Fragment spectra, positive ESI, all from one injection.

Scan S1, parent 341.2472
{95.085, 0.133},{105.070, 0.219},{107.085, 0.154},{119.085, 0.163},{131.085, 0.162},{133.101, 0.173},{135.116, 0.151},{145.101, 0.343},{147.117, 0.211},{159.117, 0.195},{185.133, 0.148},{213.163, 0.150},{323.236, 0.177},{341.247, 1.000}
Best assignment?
Composition C23H33O2+; not identified further. Likely class: Steroids and steroid derivatives. Confidence 1.00. Eluted at 289 s.
Annotated peaks: 341.247 = C23H33O2+ precursor; 323.236 = C23H31O+ (loss of H2O); 213.163 = C16H21+; 185.133 = C14H17+; 159.117 = C12H15+; 147.117 = C11H15+; 145.101 = C11H13+; 135.116 = C10H15+; 133.101 = C10H13+; 131.085 = C10H11+; 119.085 = C9H11+; 107.085 = C8H11+; 105.070 = C8H9+; 95.085 = C7H11+

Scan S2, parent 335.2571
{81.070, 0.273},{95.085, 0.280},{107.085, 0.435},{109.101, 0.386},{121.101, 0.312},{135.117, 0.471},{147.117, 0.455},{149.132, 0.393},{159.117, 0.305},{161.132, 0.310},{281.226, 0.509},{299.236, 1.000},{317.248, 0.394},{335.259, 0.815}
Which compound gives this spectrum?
Formula C21H34O3, ion [M+H]+. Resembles 11-Keto-pregnanediol (CC(O)C1CCC2C3CCC4CC(O)CCC4(C)C3C(=O)CC12C) but not peak for peak; possibly an isomer. Compound class: Steroids and steroid derivatives. Eluted at 296 s.
Annotated peaks: 335.259 = C21H35O3+ precursor; 317.248 = C21H33O2+ (loss of H2O); 299.236 = C21H31O+ (loss of 2 H2O); 281.226 = C21H29+ (loss of 3 H2O); 161.132 = C12H17+; 159.117 = C12H15+; 149.132 = C11H17+; 147.117 = C11H15+; 135.117 = C10H15+; 121.101 = C9H13+; 109.101 = C8H13+; 107.085 = C8H11+; 95.085 = C7H11+

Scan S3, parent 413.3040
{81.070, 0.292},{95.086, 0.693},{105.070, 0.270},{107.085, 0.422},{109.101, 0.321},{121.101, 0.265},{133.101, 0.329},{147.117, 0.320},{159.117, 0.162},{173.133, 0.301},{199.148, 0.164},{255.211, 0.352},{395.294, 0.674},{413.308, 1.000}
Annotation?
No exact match. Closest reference: 9-acetyl-17-hydroxy-10,14-dimethyl-20-oxahexacyclo[11.9.0.0<2,10>.0<4,9>.0<14, 19>.0<19,21>]docosane, CC(=O)C12CCCCC1CC1C3CC4OC45CC(O)CCC5(C)C3CCC12C ([M+H-H2O]+ 369.2788), shifted by +44.0262 (+C2H4O). That gives C27H41O3+. Treat the relationship as a lead only. Eluted at 290 s.
Annotated peaks: 413.308 = C27H41O3+ precursor; 395.294 = C27H39O2+ (loss of H2O); 199.148 = C15H19+; 173.133 = C13H17+; 159.117 = C12H15+; 147.117 = C11H15+; 133.101 = C10H13+; 121.101 = C9H13+; 109.101 = C8H13+; 107.085 = C8H11+; 105.070 = C8H9+; 95.086 = C7H11+; 81.070 = C6H9+

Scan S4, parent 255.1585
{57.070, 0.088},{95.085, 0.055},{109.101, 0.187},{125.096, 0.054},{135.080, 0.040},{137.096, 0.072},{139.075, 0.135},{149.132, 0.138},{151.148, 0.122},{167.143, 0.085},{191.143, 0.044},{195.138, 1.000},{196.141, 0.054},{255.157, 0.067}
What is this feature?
Composition C14H23O4+; not identified further. Confidence 0.99. Eluted at 286 s.
Annotated peaks: 255.157 = C14H23O4+ precursor; 195.138 = C12H19O2+ (loss of C2H4O2); 191.143 = C13H19O+ (loss of CH2O2 + H2O); 167.143 = C11H19O+ (loss of C3H4O3); 151.148 = C11H19+; 149.132 = C11H17+; 139.075 = C8H11O2+; 137.096 = C9H13O+; 125.096 = C8H13O+; 109.101 = C8H13+; 95.085 = C7H11+; 57.070 = C4H9+

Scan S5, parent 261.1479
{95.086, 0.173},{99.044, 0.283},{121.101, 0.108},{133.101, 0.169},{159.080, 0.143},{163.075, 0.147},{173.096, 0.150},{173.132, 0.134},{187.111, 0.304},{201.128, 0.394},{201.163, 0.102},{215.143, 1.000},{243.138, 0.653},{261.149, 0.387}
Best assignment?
Composition C16H21O3+; not identified further. Confidence 0.99. Eluted at 291 s.
Annotated peaks: 261.149 = C16H21O3+ precursor; 243.138 = C16H19O2+ (loss of H2O); 215.143 = C15H19O+ (loss of CH2O2); 201.128 = C14H17O+ (loss of C2H4O2); 187.111 = C13H15O+ (loss of C3H6O2); 173.132 = C13H17+ (loss of C3H4O3); 173.096 = C12H13O+ (loss of C4H8O2); 163.075 = C10H11O2+ (loss of C6H10O); 159.080 = C11H11O+; 133.101 = C10H13+; 121.101 = C9H13+; 99.044 = C5H7O2+; 95.086 = C7H11+
Candidates, with the chance of each: CC(C=Cc1c(C)cc(O)c(C)c1C)=CCC(=O)O as [M+H]+ (0.11); C=C1C=C(CCC(C)(O)CCC(=O)O)C(=O)C(C)=C1C as [M+H-H2O]+ (0.03); none of these (0.86)

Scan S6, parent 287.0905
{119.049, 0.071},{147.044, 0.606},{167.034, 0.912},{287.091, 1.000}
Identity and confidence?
Putatively Sakuranetin (C16H14O5, [M+H]+): COc1cc(O)c2c(c1)OC(c1ccc(O)cc1)CC2=O. Belongs to Phenylpropanoids and polyketides > Flavonoids. Eluted at 301 s.
Annotated peaks: 287.091 = C16H15O5+ precursor; 167.034 = C8H7O4+; 147.044 = C9H7O2+; 119.049 = C8H7O+

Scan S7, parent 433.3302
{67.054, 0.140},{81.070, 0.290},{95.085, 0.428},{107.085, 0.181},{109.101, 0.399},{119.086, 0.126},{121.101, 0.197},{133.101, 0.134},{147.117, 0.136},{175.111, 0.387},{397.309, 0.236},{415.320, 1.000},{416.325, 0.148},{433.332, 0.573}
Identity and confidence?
Level 3: related to the [M+H-H2O]+ ion of Deoxycholic acid, CC(CCC(=O)O)C1CCC2C3CCC4CC(O)CCC4(C)C3CC(O)C12C, with +C3H6O (+58.0419 Da). Ion formula C27H45O4+. The scaffold is a hypothesis. Eluted at 299 s.
Annotated peaks: 433.332 = C27H45O4+ precursor; 415.320 = C27H43O3+ (loss of H2O); 397.309 = C27H41O2+ (loss of 2 H2O); 147.117 = C11H15+; 133.101 = C10H13+; 121.101 = C9H13+; 119.086 = C9H11+; 109.101 = C8H13+; 107.085 = C8H11+; 95.085 = C7H11+; 81.070 = C6H9+; 67.054 = C5H7+

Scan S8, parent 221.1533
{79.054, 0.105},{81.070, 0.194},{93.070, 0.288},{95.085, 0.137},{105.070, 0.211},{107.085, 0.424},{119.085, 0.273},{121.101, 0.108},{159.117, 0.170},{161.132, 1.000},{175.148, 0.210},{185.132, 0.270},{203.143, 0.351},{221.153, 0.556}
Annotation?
Level 3: related to the [M+H-H2O]+ ion of Walleminone, C=C1CC(O)C(O)C(C)C(=O)CC2C1CC2(C)C, with -CH2 (-14.0157 Da). That gives C14H21O2+. The formula is firmer than the structure. Eluted at 299 s.
Annotated peaks: 221.153 = C14H21O2+ precursor; 203.143 = C14H19O+ (loss of H2O); 185.132 = C14H17+ (loss of 2 H2O); 175.148 = C13H19+ (loss of CH2O2); 161.132 = C12H17+ (loss of C2H4O2); 159.117 = C12H15+ (loss of C2H6O2); 121.101 = C9H13+; 119.085 = C9H11+; 107.085 = C8H11+; 105.070 = C8H9+; 95.085 = C7H11+; 93.070 = C7H9+; 81.070 = C6H9+; 79.054 = C6H7+

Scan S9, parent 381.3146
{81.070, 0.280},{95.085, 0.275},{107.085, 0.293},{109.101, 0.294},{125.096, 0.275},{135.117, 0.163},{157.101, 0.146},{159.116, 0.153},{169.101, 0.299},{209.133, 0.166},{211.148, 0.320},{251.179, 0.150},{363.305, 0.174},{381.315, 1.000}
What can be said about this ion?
Composition C27H41O+; not identified further. Likely class: Steroids and steroid derivatives. Confidence 1.00. Eluted at 291 s.
Annotated peaks: 381.315 = C27H41O+ precursor; 363.305 = C27H39+ (loss of H2O); 251.179 = C19H23+; 211.148 = C16H19+; 209.133 = C16H17+; 169.101 = C13H13+; 159.116 = C12H15+; 157.101 = C12H13+; 135.117 = C10H15+; 125.096 = C8H13O+; 109.101 = C8H13+; 107.085 = C8H11+; 95.085 = C7H11+; 81.070 = C6H9+
Candidates, with the chance of each: Calcitriol, C=C1C(=CC=C2CCCC3(C)C2CCC3C(C)CCCC(C)(C)O)CC(O)CC1O as [M+H-2H2O]+ (0.10); C=C(C)CC=CC(C)C1CCC2C3=CC=C4CC(O)CCC4(C)C3CCC21C as [M+H]+ (0.07); CC(C=CC1CC1C)C1CCC2C3=CC=C4CC(O)CCC4(C)C3CCC21C as [M+H]+ (0.03); none of these (0.80)

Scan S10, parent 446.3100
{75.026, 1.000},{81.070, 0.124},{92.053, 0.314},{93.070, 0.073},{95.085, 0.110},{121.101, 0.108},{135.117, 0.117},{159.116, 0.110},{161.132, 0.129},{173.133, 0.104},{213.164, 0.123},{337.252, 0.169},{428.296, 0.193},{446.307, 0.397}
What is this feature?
Ion formula probably C27H44NO2S+. Confidence 0.72. Eluted at 286 s.
Annotated peaks: 446.307 = C27H44NO2S+ precursor; 428.296 = C27H42NOS+ (loss of H2O); 337.252 = C24H33O+; 213.164 = C16H21+; 173.133 = C13H17+; 161.132 = C12H17+; 159.116 = C12H15+; 135.117 = C10H15+; 121.101 = C9H13+; 95.085 = C7H11+; 93.070 = C7H9+; 92.053 = C3H10NS+; 81.070 = C6H9+; 75.026 = C3H7S+
Candidates, with the chance of each: CSCCNC(=O)CCC(C)C1CCC2C3C(O)C(O)C4CC(O)CCC4(C)C3CCC12C as [M+H-2H2O]+ (0.17); CSCCNC(=O)CCC(C)C1CCC2C3C(O)CC4CC(=O)CCC4(C)C3CCC12C as [M+H-H2O]+ (in silico) (0.06); none of these (0.77)

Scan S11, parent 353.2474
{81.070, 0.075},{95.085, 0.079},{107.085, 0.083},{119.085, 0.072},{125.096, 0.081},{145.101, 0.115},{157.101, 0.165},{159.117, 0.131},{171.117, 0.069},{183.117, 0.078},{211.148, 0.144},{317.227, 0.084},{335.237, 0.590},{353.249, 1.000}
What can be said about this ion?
Composition C24H33O2+; not identified further. Confidence 0.98. Eluted at 291 s.
Annotated peaks: 353.249 = C24H33O2+ precursor; 335.237 = C24H31O+ (loss of H2O); 317.227 = C24H29+ (loss of 2 H2O); 211.148 = C16H19+; 183.117 = C14H15+; 171.117 = C13H15+; 159.117 = C12H15+; 157.101 = C12H13+; 145.101 = C11H13+; 125.096 = C8H13O+; 119.085 = C9H11+; 107.085 = C8H11+; 95.085 = C7H11+; 81.070 = C6H9+

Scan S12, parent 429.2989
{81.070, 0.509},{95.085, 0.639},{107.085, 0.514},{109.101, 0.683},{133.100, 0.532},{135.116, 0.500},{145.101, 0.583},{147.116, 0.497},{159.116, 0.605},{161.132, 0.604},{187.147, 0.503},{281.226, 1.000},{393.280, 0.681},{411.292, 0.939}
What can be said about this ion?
Composition C27H41O4+; not identified further. Confidence 0.99. Eluted at 292 s.
Annotated peaks: 281.226 = C21H29+; 161.132 = C12H17+; 159.116 = C12H15+; 147.116 = C11H15+; 145.101 = C11H13+; 135.116 = C10H15+; 133.100 = C10H13+; 109.101 = C8H13+; 107.085 = C8H11+; 95.085 = C7H11+; 81.070 = C6H9+

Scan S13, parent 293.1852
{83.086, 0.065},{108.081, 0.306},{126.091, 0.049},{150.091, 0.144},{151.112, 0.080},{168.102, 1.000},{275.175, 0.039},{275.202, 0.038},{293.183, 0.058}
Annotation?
Composition C16H25N2O3+; not identified further. Confidence 0.98. Eluted at 293 s.
Annotated peaks: 293.183 = C16H25N2O3+ precursor; 168.102 = C9H14NO2+; 151.112 = C10H15O+; 150.091 = C9H12NO+; 126.091 = C7H12NO+; 108.081 = C7H10N+; 83.086 = C6H11+

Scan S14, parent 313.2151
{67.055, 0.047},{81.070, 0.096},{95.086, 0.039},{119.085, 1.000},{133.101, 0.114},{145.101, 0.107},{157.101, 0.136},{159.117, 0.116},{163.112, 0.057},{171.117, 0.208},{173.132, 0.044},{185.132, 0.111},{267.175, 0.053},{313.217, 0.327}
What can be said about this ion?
Composition C21H29O2+; not identified further. Confidence 0.95. Eluted at 285 s.
Annotated peaks: 313.217 = C21H29O2+ precursor; 267.175 = C19H23O+ (loss of C2H6O); 185.132 = C14H17+; 173.132 = C13H17+; 171.117 = C13H15+; 163.112 = C11H15O+; 159.117 = C12H15+; 157.101 = C12H13+; 145.101 = C11H13+; 133.101 = C10H13+; 119.085 = C9H11+; 81.070 = C6H9+; 67.055 = C5H7+

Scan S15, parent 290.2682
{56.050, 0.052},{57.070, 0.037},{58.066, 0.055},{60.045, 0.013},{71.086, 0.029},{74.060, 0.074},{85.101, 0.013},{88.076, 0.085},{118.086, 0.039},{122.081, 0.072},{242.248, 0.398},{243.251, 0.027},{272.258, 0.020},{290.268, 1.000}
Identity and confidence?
Likely formula C16H35NO3 ([M+H]+, ion C16H36NO3+). Likely class: Organonitrogen compounds. Confidence 0.90. Eluted at 302 s.
Annotated peaks: 290.268 = C16H36NO3+ precursor; 272.258 = C16H34NO2+ (loss of H2O); 242.248 = C15H32NO+ (loss of CH4O2); 122.081 = C4H12NO3+; 118.086 = C5H12NO2+; 88.076 = C4H10NO+; 74.060 = C3H8NO+; 71.086 = C5H11+; 58.066 = C3H8N+; 57.070 = C4H9+; 56.050 = C3H6N+
Candidates for C16H35NO3 [M+H]+, with the chance of each: N,N-bis(2-hydroxyethyl)dodecan-1-amine oxide, CCCCCCCCCCCC[N+]([O-])(CCO)CCO (0.49); none of these (0.51)

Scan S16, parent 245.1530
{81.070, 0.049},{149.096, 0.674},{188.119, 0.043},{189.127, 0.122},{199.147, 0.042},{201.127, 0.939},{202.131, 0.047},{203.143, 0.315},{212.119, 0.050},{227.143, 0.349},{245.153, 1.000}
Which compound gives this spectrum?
Composition C16H21O2+; not identified further. Likely class: Benzopyrans. Confidence 1.00. Eluted at 298 s.
Annotated peaks: 245.153 = C16H21O2+ precursor; 227.143 = C16H19O+ (loss of H2O); 203.143 = C14H19O+ (loss of C2H2O); 201.127 = C14H17O+ (loss of C2H4O); 199.147 = C15H19+ (loss of CH2O2); 189.127 = C13H17O+ (loss of C3H4O); 149.096 = C10H13O+ (loss of C6H8O); 81.070 = C6H9+

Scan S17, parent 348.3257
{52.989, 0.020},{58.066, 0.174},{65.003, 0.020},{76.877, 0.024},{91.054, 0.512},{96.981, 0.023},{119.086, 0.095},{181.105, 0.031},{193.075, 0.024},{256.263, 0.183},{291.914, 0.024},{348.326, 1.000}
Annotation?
Likely formula C23H42NO ([M]+, ion C23H42NO+). Likely class: Benzene and substituted derivatives. Confidence 0.93. Eluted at 302 s.
Annotated peaks: 348.326 = C23H42NO+ precursor; 256.263 = C16H34NO+ (loss of C7H8); 119.086 = C9H11+; 91.054 = C7H7+; 58.066 = C3H8N+
Candidates for C23H42NO [M]+, with the chance of each: C[N+](C)(CCCCCCCCCCCCCCO)Cc1ccccc1 (in silico) (0.18); none of these (0.82)

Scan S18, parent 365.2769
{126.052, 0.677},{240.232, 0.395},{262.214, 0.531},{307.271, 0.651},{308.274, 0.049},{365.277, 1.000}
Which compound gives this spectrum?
[M+Na]+ of C19H38N2O3: Lauramidopropyl betaine, CCCCCCCCCCCC(=O)NCCC[N+](C)(C)CC(=O)[O-], or an isomer much like it. Likely class: Carboxylic acids and derivatives. Confidence 0.94. Eluted at 294 s.
Annotated peaks: 365.277 = C19H38N2NaO3+ precursor; 307.271 = C17H36N2NaO+ (loss of C2H2O2); 262.214 = C15H29NNaO+; 240.232 = C15H30NO+; 126.052 = C4H9NNaO2+
Candidates for C19H38N2O3 [M+Na]+, with the chance of each: Lauramidopropyl betaine, CCCCCCCCCCCC(=O)NCCC[N+](C)(C)CC(=O)[O-] (0.94); none of these (0.06)

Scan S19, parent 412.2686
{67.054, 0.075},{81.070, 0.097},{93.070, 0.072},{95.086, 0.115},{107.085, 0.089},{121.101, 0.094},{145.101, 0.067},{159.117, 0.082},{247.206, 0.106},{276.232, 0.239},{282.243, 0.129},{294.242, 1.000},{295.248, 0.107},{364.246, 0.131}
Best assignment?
Composition C22H38NO6+; not identified further. Confidence 0.97. Eluted at 288 s.
Annotated peaks: 294.242 = C18H32NO2+; 282.243 = C17H32NO2+; 276.232 = C18H30NO+; 247.206 = C17H27O+; 159.117 = C12H15+; 145.101 = C11H13+; 121.101 = C9H13+; 107.085 = C8H11+; 95.086 = C7H11+; 93.070 = C7H9+; 81.070 = C6H9+; 67.054 = C5H7+

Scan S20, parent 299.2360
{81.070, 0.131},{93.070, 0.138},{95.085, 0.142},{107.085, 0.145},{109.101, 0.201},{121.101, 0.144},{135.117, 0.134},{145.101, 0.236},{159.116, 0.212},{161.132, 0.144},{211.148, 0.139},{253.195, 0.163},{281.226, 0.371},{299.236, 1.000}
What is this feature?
Composition C21H31O+; not identified further. Likely class: Steroids and steroid derivatives. Confidence 1.00. Eluted at 295 s.
Annotated peaks: 299.236 = C21H31O+ precursor; 281.226 = C21H29+ (loss of H2O); 253.195 = C19H25+ (loss of C2H6O); 211.148 = C16H19+ (loss of C5H12O); 161.132 = C12H17+; 159.116 = C12H15+; 145.101 = C11H13+; 135.117 = C10H15+; 121.101 = C9H13+; 109.101 = C8H13+; 107.085 = C8H11+; 95.085 = C7H11+; 93.070 = C7H9+; 81.070 = C6H9+

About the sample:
Organism or sample type: Rattus norvegicus
Instrument: Q Exactive
Preparation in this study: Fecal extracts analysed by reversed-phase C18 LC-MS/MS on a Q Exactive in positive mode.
Material: feces
Setting: chronic disruption of rhythms
Treatment: prebiotic diet
Dataset: ONR Primary - Rat - fecal
Tags: ONR, Stool, metabolomics, sleep, GNPS
